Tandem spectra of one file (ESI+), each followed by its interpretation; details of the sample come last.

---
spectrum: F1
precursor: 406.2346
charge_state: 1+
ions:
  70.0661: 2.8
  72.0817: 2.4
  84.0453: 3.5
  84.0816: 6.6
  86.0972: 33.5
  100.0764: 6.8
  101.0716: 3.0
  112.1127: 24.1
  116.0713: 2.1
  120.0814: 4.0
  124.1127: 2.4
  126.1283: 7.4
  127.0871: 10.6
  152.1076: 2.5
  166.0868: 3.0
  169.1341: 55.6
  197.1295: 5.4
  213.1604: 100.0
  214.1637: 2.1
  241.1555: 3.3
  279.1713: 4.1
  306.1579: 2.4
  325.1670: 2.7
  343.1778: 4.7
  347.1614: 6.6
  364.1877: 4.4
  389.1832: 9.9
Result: C21H32N3O5+; most likely C21H31N3O5 as [M+H]+. No structure assigned. RT 713 s.
Peaks:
  84.0816 C5H10N+
  86.0972 C5H12N+
  100.0764 C5H10NO+
  112.1127 C7H14N+
  126.1283 C8H16N+
  127.0871 C6H11N2O+
  169.1341 C9H17N2O+
  197.1295 C10H17N2O2+
  213.1604 C11H21N2O2+ (C10H11NO3 lost)
  279.1713 C15H23N2O3+ (C6H9NO2 lost)
  347.1614 C18H23N2O5+ (C3H9N lost)
  364.1877 C18H26N3O5+ (C3H6 lost)

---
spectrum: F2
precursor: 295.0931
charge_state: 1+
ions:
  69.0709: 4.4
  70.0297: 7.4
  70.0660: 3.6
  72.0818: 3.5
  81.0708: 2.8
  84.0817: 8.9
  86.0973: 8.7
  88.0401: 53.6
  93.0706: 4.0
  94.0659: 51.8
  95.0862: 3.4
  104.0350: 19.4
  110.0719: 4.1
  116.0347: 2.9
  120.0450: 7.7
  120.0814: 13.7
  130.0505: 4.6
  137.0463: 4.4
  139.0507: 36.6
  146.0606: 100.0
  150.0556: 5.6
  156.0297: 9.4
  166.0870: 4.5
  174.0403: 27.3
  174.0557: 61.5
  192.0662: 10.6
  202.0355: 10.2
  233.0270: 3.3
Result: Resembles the [M+H]+ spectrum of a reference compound (CC(=O)NC(CC(=O)c1ccccc1N)C(=O)O, m/z 251.1026); the precursor differs by +CO2. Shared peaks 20, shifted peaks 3. So [M+H]+ of C13H14N2O6. Reads as a carboxyl group added. The scaffold is a hypothesis. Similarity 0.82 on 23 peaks. RT 704 s.
Peaks:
  69.0709 C5H9+
  70.0297 C3H4NO+
  81.0708 C6H9+
  88.0401 C3H6NO2+
  93.0706 C7H9+
  94.0659 C6H8N+
  95.0862 C7H11+
  104.0350 C3H6NO3+ (C10H9NO3 lost)
  116.0347 C4H6NO3+ (C9H9NO3 lost)
  120.0450 C7H6NO+ (C6H9NO5 lost)
  130.0505 C5H8NO3+ (C8H7NO3 lost)
  146.0606 C9H8NO+ (C4H7NO5 lost)
  150.0556 C8H8NO2+ (C5H7NO4 lost)
  174.0403 C6H8NO5+ (C7H7NO lost)
  174.0557 C10H8NO2+ (C3H7NO4 lost)
  192.0662 C10H10NO3+ (C3H5NO3 lost)
  202.0355 C7H8NO6+ (C6H7N lost)

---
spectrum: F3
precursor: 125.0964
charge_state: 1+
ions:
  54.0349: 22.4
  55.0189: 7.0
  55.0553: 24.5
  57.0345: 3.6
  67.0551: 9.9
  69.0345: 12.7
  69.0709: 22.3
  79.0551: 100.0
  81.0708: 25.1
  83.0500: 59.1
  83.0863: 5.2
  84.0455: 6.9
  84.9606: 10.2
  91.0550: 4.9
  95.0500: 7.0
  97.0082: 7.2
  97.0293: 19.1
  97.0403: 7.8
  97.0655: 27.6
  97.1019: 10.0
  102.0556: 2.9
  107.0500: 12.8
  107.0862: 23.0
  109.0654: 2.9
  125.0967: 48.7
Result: The ion is C8H13O+. RT 712 s.
Peaks:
  55.0189 C3H3O+ (C5H10 lost)
  55.0553 C4H7+ (C4H6O lost)
  67.0551 C5H7+ (C3H6O lost)
  69.0345 C4H5O+ (C4H8 lost)
  69.0709 C5H9+ (C3H4O lost)
  79.0551 C6H7+ (C2H6O lost)
  81.0708 C6H9+ (C2H4O lost)
  83.0500 C5H7O+ (C3H6 lost)
  83.0863 C6H11+ (C2H2O lost)
  91.0550 C7H7+ (CH6O lost)
  95.0500 C6H7O+ (C2H6 lost)
  97.0655 C6H9O+ (C2H4 lost)
  97.1019 C7H13+ (CO lost)
  107.0862 C8H11+ (H2O lost)
  125.0967 C8H13O+ precursor

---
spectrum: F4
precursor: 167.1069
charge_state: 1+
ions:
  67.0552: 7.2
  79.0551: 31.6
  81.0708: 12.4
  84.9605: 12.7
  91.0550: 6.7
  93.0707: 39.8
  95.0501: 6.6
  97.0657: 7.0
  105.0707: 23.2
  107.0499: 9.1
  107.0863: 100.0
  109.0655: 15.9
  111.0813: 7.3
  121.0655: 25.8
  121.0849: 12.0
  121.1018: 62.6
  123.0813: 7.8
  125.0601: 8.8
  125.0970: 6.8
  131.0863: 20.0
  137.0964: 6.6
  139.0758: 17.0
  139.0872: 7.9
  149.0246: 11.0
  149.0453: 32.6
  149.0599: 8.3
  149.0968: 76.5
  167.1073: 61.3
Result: The ion is C10H15O2+. RT 704 s.
Peaks:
  67.0552 C5H7+ (C5H8O2 lost)
  79.0551 C6H7+ (C4H8O2 lost)
  81.0708 C6H9+ (C4H6O2 lost)
  91.0550 C7H7+ (C3H8O2 lost)
  93.0707 C7H9+ (C3H6O2 lost)
  95.0501 C6H7O+ (C4H8O lost)
  97.0657 C6H9O+ (C4H6O lost)
  105.0707 C8H9+ (C2H6O2 lost)
  107.0499 C7H7O+ (C3H8O lost)
  107.0863 C8H11+ (C2H4O2 lost)
  109.0655 C7H9O+ (C3H6O lost)
  111.0813 C7H11O+ (C3H4O lost)
  121.0655 C8H9O+ (C2H6O lost)
  121.1018 C9H13+ (CH2O2 lost)
  123.0813 C8H11O+ (C2H4O lost)
  125.0601 C7H9O2+ (C3H6 lost)
  125.0970 C8H13O+ (C2H2O lost)
  131.0863 C10H11+ (2 H2O lost)
  137.0964 C9H13O+ (CH2O lost)
  139.0758 C8H11O2+ (C2H4 lost)
  149.0968 C10H13O+ (H2O lost)
  167.1073 C10H15O2+ precursor

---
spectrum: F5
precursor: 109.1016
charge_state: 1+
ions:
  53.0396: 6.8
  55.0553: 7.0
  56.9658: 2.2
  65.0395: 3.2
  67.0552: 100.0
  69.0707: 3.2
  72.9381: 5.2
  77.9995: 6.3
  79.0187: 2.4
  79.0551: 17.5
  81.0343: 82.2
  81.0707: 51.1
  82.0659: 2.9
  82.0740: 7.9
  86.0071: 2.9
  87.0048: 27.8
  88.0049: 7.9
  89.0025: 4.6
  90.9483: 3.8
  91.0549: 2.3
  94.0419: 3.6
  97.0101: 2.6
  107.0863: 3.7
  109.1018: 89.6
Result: The ion is C8H13+. RT 703 s.
Peaks:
  53.0396 C4H5+ (C4H8 lost)
  55.0553 C4H7+ (C4H6 lost)
  67.0552 C5H7+ (C3H6 lost)
  79.0551 C6H7+ (C2H6 lost)
  81.0707 C6H9+ (C2H4 lost)
  109.1018 C8H13+ precursor

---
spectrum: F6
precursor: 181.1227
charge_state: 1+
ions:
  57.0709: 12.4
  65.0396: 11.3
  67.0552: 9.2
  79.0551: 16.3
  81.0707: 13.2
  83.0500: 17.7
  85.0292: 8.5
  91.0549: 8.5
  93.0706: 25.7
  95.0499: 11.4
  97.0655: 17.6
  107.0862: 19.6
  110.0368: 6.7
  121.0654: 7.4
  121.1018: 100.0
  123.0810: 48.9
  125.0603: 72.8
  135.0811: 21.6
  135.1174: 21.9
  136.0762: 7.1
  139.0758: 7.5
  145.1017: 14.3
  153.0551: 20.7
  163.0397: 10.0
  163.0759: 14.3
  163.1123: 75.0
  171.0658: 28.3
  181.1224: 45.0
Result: The ion is C11H17O2+. RT 709 s.
Peaks:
  57.0709 C4H9+ (C7H8O2 lost)
  65.0396 C5H5+ (C6H12O2 lost)
  67.0552 C5H7+ (C6H10O2 lost)
  79.0551 C6H7+ (C5H10O2 lost)
  81.0707 C6H9+ (C5H8O2 lost)
  83.0500 C5H7O+ (C6H10O lost)
  85.0292 C4H5O2+ (C7H12 lost)
  91.0549 C7H7+ (C4H10O2 lost)
  93.0706 C7H9+ (C4H8O2 lost)
  95.0499 C6H7O+ (C5H10O lost)
  97.0655 C6H9O+ (C5H8O lost)
  107.0862 C8H11+ (C3H6O2 lost)
  121.0654 C8H9O+ (C3H8O lost)
  121.1018 C9H13+ (C2H4O2 lost)
  123.0810 C8H11O+ (C3H6O lost)
  125.0603 C7H9O2+ (C4H8 lost)
  135.0811 C9H11O+ (C2H6O lost)
  135.1174 C10H15+ (CH2O2 lost)
  139.0758 C8H11O2+ (C3H6 lost)
  145.1017 C11H13+ (2 H2O lost)
  163.1123 C11H15O+ (H2O lost)
  181.1224 C11H17O2+ precursor

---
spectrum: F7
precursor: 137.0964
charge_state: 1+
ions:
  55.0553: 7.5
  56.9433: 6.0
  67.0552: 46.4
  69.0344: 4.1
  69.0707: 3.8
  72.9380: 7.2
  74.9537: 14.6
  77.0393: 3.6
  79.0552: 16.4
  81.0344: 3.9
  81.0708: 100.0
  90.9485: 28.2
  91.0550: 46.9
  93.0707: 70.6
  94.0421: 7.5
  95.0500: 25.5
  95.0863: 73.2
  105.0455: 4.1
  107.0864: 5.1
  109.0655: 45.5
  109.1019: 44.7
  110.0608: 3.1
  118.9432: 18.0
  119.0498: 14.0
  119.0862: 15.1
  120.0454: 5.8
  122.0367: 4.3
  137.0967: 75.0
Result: The ion is C9H13O+. RT 704 s.
Peaks:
  55.0553 C4H7+ (C5H6O lost)
  67.0552 C5H7+ (C4H6O lost)
  69.0344 C4H5O+ (C5H8 lost)
  79.0552 C6H7+ (C3H6O lost)
  81.0708 C6H9+ (C3H4O lost)
  91.0550 C7H7+ (C2H6O lost)
  93.0707 C7H9+ (C2H4O lost)
  95.0500 C6H7O+ (C3H6 lost)
  95.0863 C7H11+ (C2H2O lost)
  107.0864 C8H11+ (CH2O lost)
  109.0655 C7H9O+ (C2H4 lost)
  109.1019 C8H13+ (CO lost)
  119.0862 C9H11+ (H2O lost)
  137.0967 C9H13O+ precursor

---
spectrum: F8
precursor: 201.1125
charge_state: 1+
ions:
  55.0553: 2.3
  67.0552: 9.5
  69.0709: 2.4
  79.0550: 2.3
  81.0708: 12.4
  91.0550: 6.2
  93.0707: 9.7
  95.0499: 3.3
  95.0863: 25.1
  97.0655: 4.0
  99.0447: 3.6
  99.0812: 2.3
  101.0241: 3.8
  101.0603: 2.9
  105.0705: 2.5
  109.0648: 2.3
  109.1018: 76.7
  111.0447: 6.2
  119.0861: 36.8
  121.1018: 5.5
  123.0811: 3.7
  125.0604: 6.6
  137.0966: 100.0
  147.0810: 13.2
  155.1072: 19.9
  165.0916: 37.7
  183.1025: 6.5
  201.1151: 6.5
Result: The ion is C10H17O4+. RT 703 s.
Peaks:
  67.0552 C5H7+ (C5H10O4 lost)
  81.0708 C6H9+ (C4H8O4 lost)
  91.0550 C7H7+ (C3H10O4 lost)
  93.0707 C7H9+ (C3H8O4 lost)
  95.0863 C7H11+ (C3H6O4 lost)
  109.1018 C8H13+ (C2H4O4 lost)
  111.0447 C6H7O2+ (C4H10O2 lost)
  119.0861 C9H11+ (CH6O4 lost)
  121.1018 C9H13+ (CH4O4 lost)
  125.0604 C7H9O2+ (C3H8O2 lost)
  137.0966 C9H13O+ (CH2O2 + H2O lost)
  147.0810 C10H11O+ (3 H2O lost)
  155.1072 C9H15O2+ (CH2O2 lost)
  165.0916 C10H13O2+ (2 H2O lost)
  183.1025 C10H15O3+ (H2O lost)
  201.1151 C10H17O4+ precursor

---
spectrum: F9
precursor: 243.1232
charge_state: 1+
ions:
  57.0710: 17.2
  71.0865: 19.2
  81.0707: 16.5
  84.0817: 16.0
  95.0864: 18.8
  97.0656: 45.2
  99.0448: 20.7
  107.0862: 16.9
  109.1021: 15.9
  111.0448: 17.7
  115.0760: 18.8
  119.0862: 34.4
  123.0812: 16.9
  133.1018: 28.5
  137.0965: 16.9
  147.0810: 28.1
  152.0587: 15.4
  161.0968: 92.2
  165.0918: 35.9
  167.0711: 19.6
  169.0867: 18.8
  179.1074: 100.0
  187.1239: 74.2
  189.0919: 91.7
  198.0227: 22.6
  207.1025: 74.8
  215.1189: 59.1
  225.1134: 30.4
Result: Best formula C12H18O5 as [M+H]+; not identified further. RT 710 s.
Peaks:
  57.0710 C4H9+ (C8H10O5 lost)
  71.0865 C5H11+ (C7H8O5 lost)
  81.0707 C6H9+ (C6H10O5 lost)
  95.0864 C7H11+ (C5H8O5 lost)
  97.0656 C6H9O+ (C6H10O4 lost)
  99.0448 C5H7O2+ (C7H12O3 lost)
  107.0862 C8H11+ (C4H8O5 lost)
  109.1021 C8H13+ (C4H6O5 lost)
  111.0448 C6H7O2+ (C6H12O3 lost)
  115.0760 C6H11O2+ (C6H8O3 lost)
  119.0862 C9H11+ (C3H8O5 lost)
  123.0812 C8H11O+ (C4H8O4 lost)
  133.1018 C10H13+ (C2H6O5 lost)
  137.0965 C9H13O+ (C3H6O4 lost)
  147.0810 C10H11O+ (C2H8O4 lost)
  161.0968 C11H13O+ (CH6O4 lost)
  165.0918 C10H13O2+ (C2H6O3 lost)
  167.0711 C9H11O3+ (C3H8O2 lost)
  169.0867 C9H13O3+ (C3H6O2 lost)
  179.1074 C11H15O2+ (CH2O2 + H2O lost)
  189.0919 C12H13O2+ (3 H2O lost)
  207.1025 C12H15O3+ (2 H2O lost)
  225.1134 C12H17O4+ (H2O lost)

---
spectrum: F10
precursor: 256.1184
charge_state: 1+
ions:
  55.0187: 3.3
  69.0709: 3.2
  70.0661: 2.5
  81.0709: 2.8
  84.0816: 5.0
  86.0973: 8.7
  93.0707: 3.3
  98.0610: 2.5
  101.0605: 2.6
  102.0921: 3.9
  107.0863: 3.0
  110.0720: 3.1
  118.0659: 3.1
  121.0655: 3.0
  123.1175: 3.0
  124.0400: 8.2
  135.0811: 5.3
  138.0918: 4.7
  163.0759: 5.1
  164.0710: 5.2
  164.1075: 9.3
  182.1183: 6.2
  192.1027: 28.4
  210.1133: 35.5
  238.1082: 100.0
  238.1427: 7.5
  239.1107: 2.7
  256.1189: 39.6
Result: C12H18NO5+; most likely C12H17NO5 as [M+H]+. No structure assigned. RT 704 s.
Peaks:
  84.0816 C5H10N+ (C7H8O5 lost)
  86.0973 C5H12N+ (C7H6O5 lost)
  124.0400 C6H6NO2+ (C6H12O3 lost)
  135.0811 C9H11O+ (C3H7NO4 lost)
  138.0918 C8H12NO+ (C4H6O4 lost)
  163.0759 C10H11O2+ (C2H7NO3 lost)
  164.0710 C9H10NO2+ (C3H8O3 lost)
  164.1075 C10H14NO+ (C2H4O4 lost)
  182.1183 C10H16NO2+ (C2H2O3 lost)
  192.1027 C11H14NO2+ (CH2O2 + H2O lost)
  210.1133 C11H16NO3+ (CH2O2 lost)
  238.1082 C12H16NO4+ (H2O lost)
  256.1189 C12H18NO5+ precursor

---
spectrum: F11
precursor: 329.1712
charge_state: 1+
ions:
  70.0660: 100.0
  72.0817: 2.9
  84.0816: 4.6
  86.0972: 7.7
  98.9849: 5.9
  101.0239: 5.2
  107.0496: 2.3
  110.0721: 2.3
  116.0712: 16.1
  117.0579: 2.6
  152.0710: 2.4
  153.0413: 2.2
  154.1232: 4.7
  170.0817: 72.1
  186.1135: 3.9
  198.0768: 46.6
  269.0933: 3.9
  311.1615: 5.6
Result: C15H25N2O6+; most likely C15H24N2O6 as [M+H]+. No structure assigned. Likely class: Carboxylic acids and derivatives. RT 709 s.
Peaks:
  70.0660 C4H8N+
  84.0816 C5H10N+
  86.0972 C5H12N+
  101.0239 C4H5O3+
  116.0712 C5H10NO2+
  154.1232 C9H16NO+ (C6H9NO5 lost)
  170.0817 C8H12NO3+ (C7H13NO3 lost)
  198.0768 C9H12NO4+ (C6H13NO2 lost)
  311.1615 C15H23N2O5+ (H2O lost)

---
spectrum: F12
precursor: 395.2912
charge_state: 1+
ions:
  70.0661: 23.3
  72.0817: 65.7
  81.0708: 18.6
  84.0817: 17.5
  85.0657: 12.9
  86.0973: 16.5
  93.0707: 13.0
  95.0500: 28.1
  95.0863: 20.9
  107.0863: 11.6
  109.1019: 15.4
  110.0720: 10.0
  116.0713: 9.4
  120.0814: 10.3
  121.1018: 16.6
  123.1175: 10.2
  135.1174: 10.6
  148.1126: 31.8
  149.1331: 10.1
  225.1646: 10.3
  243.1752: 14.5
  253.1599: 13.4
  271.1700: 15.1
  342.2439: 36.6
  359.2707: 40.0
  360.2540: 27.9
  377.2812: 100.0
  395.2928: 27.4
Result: The ion is C22H39N2O4+. RT 703 s.
Peaks:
  70.0661 C4H8N+
  72.0817 C4H10N+
  81.0708 C6H9+
  84.0817 C5H10N+
  85.0657 C5H9O+
  86.0973 C5H12N+
  93.0707 C7H9+
  95.0500 C6H7O+
  95.0863 C7H11+
  107.0863 C8H11+
  109.1019 C8H13+
  116.0713 C5H10NO2+
  120.0814 C8H10N+
  121.1018 C9H13+
  123.1175 C9H15+
  135.1174 C10H15+
  148.1126 C10H14N+
  149.1331 C11H17+
  342.2439 C22H32NO2+ (2 H2O + NH3 lost)
  359.2707 C22H35N2O2+ (2 H2O lost)
  360.2540 C22H34NO3+ (H2O + NH3 lost)
  377.2812 C22H37N2O3+ (H2O lost)
  395.2928 C22H39N2O4+ precursor

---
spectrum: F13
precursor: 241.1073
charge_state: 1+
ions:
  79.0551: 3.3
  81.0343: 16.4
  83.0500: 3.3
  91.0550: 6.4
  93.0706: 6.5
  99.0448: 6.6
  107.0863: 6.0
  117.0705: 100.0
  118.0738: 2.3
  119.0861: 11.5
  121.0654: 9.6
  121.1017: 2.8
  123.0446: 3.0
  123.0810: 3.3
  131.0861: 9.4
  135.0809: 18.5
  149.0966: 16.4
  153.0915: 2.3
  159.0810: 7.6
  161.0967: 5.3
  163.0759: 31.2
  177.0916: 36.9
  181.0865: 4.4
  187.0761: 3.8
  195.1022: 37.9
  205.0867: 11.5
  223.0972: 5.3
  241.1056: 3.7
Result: C12H17O5+; most likely C12H16O5 as [M+H]+. No structure assigned. RT 704 s.
Peaks:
  81.0343 C5H5O+ (C7H12O4 lost)
  91.0550 C7H7+ (C5H10O5 lost)
  93.0706 C7H9+ (C5H8O5 lost)
  99.0448 C5H7O2+ (C7H10O3 lost)
  107.0863 C8H11+ (C4H6O5 lost)
  117.0705 C9H9+ (C3H8O5 lost)
  119.0861 C9H11+ (C3H6O5 lost)
  121.0654 C8H9O+ (C4H8O4 lost)
  131.0861 C10H11+ (C2H6O5 lost)
  135.0809 C9H11O+ (C3H6O4 lost)
  149.0966 C10H13O+ (C2H4O4 lost)
  159.0810 C11H11O+ (CH6O4 lost)
  161.0967 C11H13O+ (CH4O4 lost)
  163.0759 C10H11O2+ (C2H6O3 lost)
  177.0916 C11H13O2+ (CH2O2 + H2O lost)
  181.0865 C10H13O3+ (C2H4O2 lost)
  195.1022 C11H15O3+ (CH2O2 lost)
  205.0867 C12H13O3+ (2 H2O lost)
  223.0972 C12H15O4+ (H2O lost)
  241.1056 C12H17O5+ precursor

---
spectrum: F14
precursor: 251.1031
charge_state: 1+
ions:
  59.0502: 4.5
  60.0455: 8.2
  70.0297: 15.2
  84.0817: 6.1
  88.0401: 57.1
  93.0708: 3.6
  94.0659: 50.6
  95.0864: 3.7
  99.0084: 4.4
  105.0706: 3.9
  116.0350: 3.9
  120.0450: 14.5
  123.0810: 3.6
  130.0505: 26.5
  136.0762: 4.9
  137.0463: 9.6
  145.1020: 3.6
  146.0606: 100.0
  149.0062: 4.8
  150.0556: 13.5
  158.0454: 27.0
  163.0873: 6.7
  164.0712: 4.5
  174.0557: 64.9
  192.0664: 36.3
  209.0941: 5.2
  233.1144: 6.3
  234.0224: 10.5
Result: [M+H]+ of C12H14N2O4; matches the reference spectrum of CC(=O)NC(CC(=O)c1ccccc1N)C(=O)O. Isomers are not excluded. RT 710 s.
Peaks:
  60.0455 C2H6NO+ (C10H9NO3 lost)
  70.0297 C3H4NO+ (C9H11NO3 lost)
  88.0401 C3H6NO2+ (C9H9NO2 lost)
  93.0708 C7H9+ (C5H6N2O4 lost)
  94.0659 C6H8N+ (C6H7NO4 lost)
  95.0864 C7H11+ (C5H4N2O4 lost)
  99.0084 C4H3O3+ (C8H12N2O lost)
  105.0706 C8H9+ (C4H6N2O4 lost)
  116.0350 C4H6NO3+ (C8H9NO lost)
  120.0450 C7H6NO+ (C5H9NO3 lost)
  130.0505 C5H8NO3+ (C7H7NO lost)
  136.0762 C8H10NO+ (C4H5NO3 lost)
  145.1020 C11H13+ (CH2N2O4 lost)
  146.0606 C9H8NO+ (C3H7NO3 lost)
  150.0556 C8H8NO2+ (C4H7NO2 lost)
  158.0454 C6H8NO4+ (C6H7N lost)
  163.0873 C9H11N2O+ (C3H4O3 lost)
  164.0712 C9H10NO2+ (C3H5NO2 lost)
  174.0557 C10H8NO2+ (C2H7NO2 lost)
  192.0664 C10H10NO3+ (C2H5NO lost)
  209.0941 C10H13N2O3+ (C2H2O lost)

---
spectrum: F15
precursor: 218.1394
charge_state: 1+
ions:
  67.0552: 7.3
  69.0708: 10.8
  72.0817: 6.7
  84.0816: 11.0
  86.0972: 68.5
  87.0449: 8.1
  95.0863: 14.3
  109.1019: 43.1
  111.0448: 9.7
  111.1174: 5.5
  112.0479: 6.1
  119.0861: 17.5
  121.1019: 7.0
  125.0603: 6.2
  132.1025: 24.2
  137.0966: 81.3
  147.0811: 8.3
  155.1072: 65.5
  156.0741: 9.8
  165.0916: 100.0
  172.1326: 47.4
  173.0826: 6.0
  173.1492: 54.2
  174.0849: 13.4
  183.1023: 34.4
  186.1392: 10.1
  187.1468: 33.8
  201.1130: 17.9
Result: The ion is C10H20NO4+. RT 706 s.
Peaks:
  67.0552 C5H7+ (C5H13NO4 lost)
  69.0708 C5H9+ (C5H11NO4 lost)
  87.0449 C4H7O2+ (C6H13NO2 lost)
  95.0863 C7H11+ (C3H9NO4 lost)
  109.1019 C8H13+ (C2H7NO4 lost)
  111.0448 C6H7O2+ (C4H13NO2 lost)
  111.1174 C8H15+ (C2H5NO4 lost)
  119.0861 C9H11+ (CH9NO4 lost)
  121.1019 C9H13+ (CH7NO4 lost)
  125.0603 C7H9O2+ (C3H11NO2 lost)
  137.0966 C9H13O+ (CH7NO3 lost)
  147.0811 C10H11O+ (H9NO3 lost)
  155.1072 C9H15O2+ (CH5NO2 lost)
  165.0916 C10H13O2+ (2 H2O + NH3 lost)
  173.0826 C8H13O4+ (C2H7N lost)
  183.1023 C10H15O3+ (H2O + NH3 lost)
  201.1130 C10H17O4+ (NH3 lost)

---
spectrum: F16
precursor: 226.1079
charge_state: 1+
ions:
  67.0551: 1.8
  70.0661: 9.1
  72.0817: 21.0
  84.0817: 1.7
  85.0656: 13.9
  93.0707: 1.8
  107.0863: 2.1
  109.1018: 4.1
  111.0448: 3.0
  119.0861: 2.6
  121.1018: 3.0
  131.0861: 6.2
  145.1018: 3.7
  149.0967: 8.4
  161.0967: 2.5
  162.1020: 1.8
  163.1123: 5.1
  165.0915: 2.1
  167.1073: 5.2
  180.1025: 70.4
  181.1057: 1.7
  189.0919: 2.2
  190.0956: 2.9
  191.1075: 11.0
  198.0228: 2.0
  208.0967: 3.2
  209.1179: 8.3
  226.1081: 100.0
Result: Ion formula probably C11H16NO4+. RT 709 s.
Peaks:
  70.0661 C4H8N+ (C7H8O4 lost)
  72.0817 C4H10N+ (C7H6O4 lost)
  85.0656 C5H9O+ (C6H7NO3 lost)
  109.1018 C8H13+ (C3H3NO4 lost)
  111.0448 C6H7O2+ (C5H9NO2 lost)
  121.1018 C9H13+ (C2H3NO4 lost)
  131.0861 C10H11+ (CH5NO4 lost)
  149.0967 C10H13O+ (CH3NO3 lost)
  167.1073 C10H15O2+ (CHNO2 lost)
  180.1025 C10H14NO2+ (CH2O2 lost)
  226.1081 C11H16NO4+ precursor

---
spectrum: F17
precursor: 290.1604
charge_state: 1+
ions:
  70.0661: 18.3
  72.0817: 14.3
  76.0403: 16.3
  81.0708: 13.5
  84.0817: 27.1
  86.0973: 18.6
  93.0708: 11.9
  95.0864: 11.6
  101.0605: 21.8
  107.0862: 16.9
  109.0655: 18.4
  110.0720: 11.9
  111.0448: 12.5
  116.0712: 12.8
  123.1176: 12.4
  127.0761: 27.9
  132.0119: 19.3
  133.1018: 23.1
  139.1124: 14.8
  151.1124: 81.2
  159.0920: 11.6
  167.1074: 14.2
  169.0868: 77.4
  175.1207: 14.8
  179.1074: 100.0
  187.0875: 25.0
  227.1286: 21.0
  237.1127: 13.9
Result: Ion formula probably C13H24NO6+. RT 712 s.
Peaks:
  70.0661 C4H8N+
  72.0817 C4H10N+
  76.0403 C2H6NO2+
  81.0708 C6H9+
  84.0817 C5H10N+
  86.0973 C5H12N+
  93.0708 C7H9+ (C6H15NO6 lost)
  95.0864 C7H11+ (C6H13NO6 lost)
  101.0605 C5H9O2+ (C8H15NO4 lost)
  107.0862 C8H11+ (C5H13NO6 lost)
  109.0655 C7H9O+ (C6H15NO5 lost)
  111.0448 C6H7O2+ (C7H17NO4 lost)
  116.0712 C5H10NO2+ (C8H14O4 lost)
  123.1176 C9H15+ (C4H9NO6 lost)
  127.0761 C7H11O2+ (C6H13NO4 lost)
  133.1018 C10H13+ (C3H11NO6 lost)
  139.1124 C9H15O+ (C4H9NO5 lost)
  151.1124 C10H15O+ (C3H9NO5 lost)
  167.1074 C10H15O2+ (C3H9NO4 lost)
  169.0868 C9H13O3+ (C4H11NO3 lost)
  179.1074 C11H15O2+ (C2H9NO4 lost)
  227.1286 C12H19O4+ (CH5NO2 lost)
  237.1127 C13H17O4+ (2 H2O + NH3 lost)

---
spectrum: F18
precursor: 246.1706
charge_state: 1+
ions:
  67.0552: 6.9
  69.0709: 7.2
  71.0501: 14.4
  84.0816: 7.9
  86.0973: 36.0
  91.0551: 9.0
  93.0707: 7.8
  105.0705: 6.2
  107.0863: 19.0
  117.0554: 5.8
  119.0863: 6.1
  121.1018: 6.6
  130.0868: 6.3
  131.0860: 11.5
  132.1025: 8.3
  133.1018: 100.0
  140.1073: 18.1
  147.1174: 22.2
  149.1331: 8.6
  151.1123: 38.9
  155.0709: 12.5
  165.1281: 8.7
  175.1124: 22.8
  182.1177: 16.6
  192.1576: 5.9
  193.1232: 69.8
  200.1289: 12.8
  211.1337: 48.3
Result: The ion is C12H24NO4+. RT 711 s.
Peaks:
  67.0552 C5H7+ (C7H17NO4 lost)
  69.0709 C5H9+ (C7H15NO4 lost)
  71.0501 C4H7O+ (C8H17NO3 lost)
  91.0551 C7H7+ (C5H17NO4 lost)
  93.0707 C7H9+ (C5H15NO4 lost)
  105.0705 C8H9+ (C4H15NO4 lost)
  107.0863 C8H11+ (C4H13NO4 lost)
  117.0554 C5H9O3+ (C7H15NO lost)
  119.0863 C9H11+ (C3H13NO4 lost)
  121.1018 C9H13+ (C3H11NO4 lost)
  131.0860 C10H11+ (C2H13NO4 lost)
  133.1018 C10H13+ (C2H11NO4 lost)
  147.1174 C11H15+ (CH9NO4 lost)
  149.1331 C11H17+ (CH7NO4 lost)
  151.1123 C10H15O+ (C2H9NO3 lost)
  165.1281 C11H17O+ (CH7NO3 lost)
  175.1124 C12H15O+ (H9NO3 lost)
  182.1177 C10H16NO2+ (C2H8O2 lost)
  193.1232 C12H17O2+ (2 H2O + NH3 lost)
  200.1289 C10H18NO3+ (C2H6O lost)
  211.1337 C12H19O3+ (H2O + NH3 lost)

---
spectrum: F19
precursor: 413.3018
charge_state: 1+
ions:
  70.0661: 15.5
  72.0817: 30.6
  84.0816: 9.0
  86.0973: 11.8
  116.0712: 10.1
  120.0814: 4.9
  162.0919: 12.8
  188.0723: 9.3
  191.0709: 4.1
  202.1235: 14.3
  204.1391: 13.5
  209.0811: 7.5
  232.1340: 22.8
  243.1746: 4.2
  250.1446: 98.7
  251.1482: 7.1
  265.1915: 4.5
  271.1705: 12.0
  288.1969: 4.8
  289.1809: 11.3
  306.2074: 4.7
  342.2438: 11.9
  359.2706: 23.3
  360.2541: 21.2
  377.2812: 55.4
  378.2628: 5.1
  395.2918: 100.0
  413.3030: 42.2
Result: C22H41N2O5+; most likely C22H40N2O5 as [M+H]+. No structure assigned. RT 703 s.
Peaks:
  70.0661 C4H8N+
  72.0817 C4H10N+
  84.0816 C5H10N+
  86.0973 C5H12N+
  116.0712 C5H10NO2+
  120.0814 C8H10N+
  162.0919 C10H12NO+
  188.0723 C11H10NO2+
  191.0709 C11H11O3+
  202.1235 C13H16NO+
  204.1391 C13H18NO+
  209.0811 C11H13O4+
  265.1915 C15H25N2O2+ (C7H16O3 lost)
  342.2438 C22H32NO2+ (H9NO3 lost)
  359.2706 C22H35N2O2+ (3 H2O lost)
  360.2541 C22H34NO3+ (2 H2O + NH3 lost)
  377.2812 C22H37N2O3+ (2 H2O lost)
  395.2918 C22H39N2O4+ (H2O lost)
  413.3030 C22H41N2O5+ precursor

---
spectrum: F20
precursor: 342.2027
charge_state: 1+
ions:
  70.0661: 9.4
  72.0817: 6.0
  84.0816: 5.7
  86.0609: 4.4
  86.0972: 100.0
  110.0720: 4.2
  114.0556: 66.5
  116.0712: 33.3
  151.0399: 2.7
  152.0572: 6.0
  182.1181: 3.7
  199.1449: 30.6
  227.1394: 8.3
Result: C16H28N3O5+; most likely C16H27N3O5 as [M+H]+. No structure assigned. RT 702 s.
Peaks:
  70.0661 C4H8N+
  72.0817 C4H10N+
  84.0816 C5H10N+
  86.0609 C4H8NO+
  86.0972 C5H12N+
  110.0720 C5H8N3+
  114.0556 C5H8NO2+
  116.0712 C5H10NO2+
  199.1449 C10H19N2O2+ (C6H9NO3 lost)
  227.1394 C11H19N2O3+ (C5H9NO2 lost)
Ranked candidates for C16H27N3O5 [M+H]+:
  13% CCC(C)C(NC(=O)C(C)NC(C)=O)C(=O)N1CCCC1C(=O)O (in silico)
  87% none of these

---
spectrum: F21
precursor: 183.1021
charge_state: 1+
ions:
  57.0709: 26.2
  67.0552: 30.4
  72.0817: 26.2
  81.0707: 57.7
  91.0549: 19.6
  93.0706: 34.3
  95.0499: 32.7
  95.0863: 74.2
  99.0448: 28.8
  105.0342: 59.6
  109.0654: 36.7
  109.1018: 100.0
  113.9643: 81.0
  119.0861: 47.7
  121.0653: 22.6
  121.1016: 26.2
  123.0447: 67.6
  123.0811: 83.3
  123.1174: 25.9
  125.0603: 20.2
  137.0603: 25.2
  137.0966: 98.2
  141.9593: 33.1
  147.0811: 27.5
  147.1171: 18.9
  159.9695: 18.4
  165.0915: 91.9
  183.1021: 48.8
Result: The ion is C10H15O3+. RT 707 s.
Peaks:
  57.0709 C4H9+ (C6H6O3 lost)
  67.0552 C5H7+ (C5H8O3 lost)
  81.0707 C6H9+ (C4H6O3 lost)
  91.0549 C7H7+ (C3H8O3 lost)
  93.0706 C7H9+ (C3H6O3 lost)
  95.0499 C6H7O+ (C4H8O2 lost)
  95.0863 C7H11+ (C3H4O3 lost)
  99.0448 C5H7O2+ (C5H8O lost)
  105.0342 C7H5O+ (C3H10O2 lost)
  109.0654 C7H9O+ (C3H6O2 lost)
  109.1018 C8H13+ (C2H2O3 lost)
  119.0861 C9H11+ (CH2O2 + H2O lost)
  121.0653 C8H9O+ (C2H6O2 lost)
  121.1016 C9H13+ (CH2O3 lost)
  123.0447 C7H7O2+ (C3H8O lost)
  123.0811 C8H11O+ (C2H4O2 lost)
  125.0603 C7H9O2+ (C3H6O lost)
  137.0603 C8H9O2+ (C2H6O lost)
  137.0966 C9H13O+ (CH2O2 lost)
  147.0811 C10H11O+ (2 H2O lost)
  165.0915 C10H13O2+ (H2O lost)
  183.1021 C10H15O3+ precursor

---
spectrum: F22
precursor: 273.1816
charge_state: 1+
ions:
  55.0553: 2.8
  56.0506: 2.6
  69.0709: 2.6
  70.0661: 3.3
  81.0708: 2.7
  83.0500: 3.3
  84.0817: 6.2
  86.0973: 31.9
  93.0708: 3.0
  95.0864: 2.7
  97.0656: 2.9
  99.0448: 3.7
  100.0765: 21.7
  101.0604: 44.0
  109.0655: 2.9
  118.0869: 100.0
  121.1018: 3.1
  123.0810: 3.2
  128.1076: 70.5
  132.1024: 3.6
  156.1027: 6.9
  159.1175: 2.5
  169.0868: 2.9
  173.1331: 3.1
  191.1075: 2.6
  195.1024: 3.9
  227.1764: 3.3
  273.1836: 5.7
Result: Ion formula probably C13H25N2O4+. Another ion of the same compound would help confirm this. RT 705 s.
Peaks:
  84.0817 C5H10N+ (C8H15NO4 lost)
  86.0973 C5H12N+ (C8H13NO4 lost)
  100.0765 C5H10NO+ (C8H15NO3 lost)
  101.0604 C5H9O2+ (C8H16N2O2 lost)
  118.0869 C5H12NO2+ (C8H13NO2 lost)
  128.1076 C7H14NO+ (C6H11NO3 lost)
  156.1027 C8H14NO2+ (C5H11NO2 lost)
  273.1836 C13H25N2O4+ precursor

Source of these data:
Species: Mus musculus
Instrument: Q-Exactive
Study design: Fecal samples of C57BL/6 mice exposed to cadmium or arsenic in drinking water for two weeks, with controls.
Sample metadata: time: 2 weeks exposure; medium: drinking water; strain: C57BL/6; material: feces; method: nanoLC Q-Exactive positive DDA
Study: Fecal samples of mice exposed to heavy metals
